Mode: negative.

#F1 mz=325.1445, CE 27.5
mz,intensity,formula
106.0425,4,
121.0296,3,
161.0972,43,C11H13O- (loss of C9H8O3)
162.1007,2,
205.0869,100,C12H13O3- (loss of C8H8O)
206.0903,5,
325.1443,17,C20H21O4- precursor
Annotation: Ion C20H21O4-, likely [M-H]- of C20H22O4; structure open.

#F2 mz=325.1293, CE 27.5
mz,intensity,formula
59.0138,100,C2H3O2-
71.0138,5,C3H3O2-
73.0295,2,
85.0297,2,
89.0246,2,
101.0242,3,
113.0245,3,
119.0500,4,
163.0394,4,
221.1184,2,
Annotation: Ion C16H21O7-, likely [M-H]- of C16H22O7; structure open.

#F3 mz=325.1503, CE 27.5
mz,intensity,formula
59.0138,100,C2H3O2-
71.0138,3,
85.0297,2,
101.0245,4,
113.0246,2,
119.0500,4,C8H7O-
134.0475,8,
161.0456,5,C6H9O5- (loss of C7H16O4)
163.0398,4,
265.1293,12,C11H21O7- (loss of C2H4O2)
Annotation: Composition C13H25O9-; not identified further.

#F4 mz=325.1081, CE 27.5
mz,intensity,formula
137.0246,10,C7H5O3- (loss of C12H12O2)
221.0606,5,C15H9O2- (loss of C4H8O3)
237.0556,11,C15H9O3- (loss of C4H8O2)
239.0715,9,C15H11O3- (loss of C4H6O2)
249.0556,8,C16H9O3- (loss of C3H8O2)
267.0662,34,C16H11O4- (loss of C3H6O)
295.0612,92,C17H11O5- (loss of C2H6)
296.0649,6,
310.0848,58,C18H14O5-•
325.1079,100,C19H17O5- precursor
Annotation: Ion C19H17O5-, likely [M-H]- of C19H18O5; structure open.

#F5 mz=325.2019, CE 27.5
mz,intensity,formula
127.0763,16,C7H11O2- (loss of C11H18O3)
153.0921,14,C9H13O2- (loss of C9H16O3)
171.1027,18,C9H15O3- (loss of C9H14O2)
185.1180,19,C10H17O3- (loss of C8H12O2)
197.1182,18,C11H17O3- (loss of C7H12O2)
209.1181,67,C12H17O3- (loss of C6H12O2)
237.1496,12,C14H21O3- (loss of C4H8O2)
289.1805,22,C18H25O3- (loss of 2 H2O)
307.1913,100,C18H27O4- (loss of H2O)
325.2018,56,C18H29O5- precursor
Annotation: Composition C18H29O5-; not identified further.

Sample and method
Source given for the study: Stemona japonica
MS platform: Q Exactive
Title: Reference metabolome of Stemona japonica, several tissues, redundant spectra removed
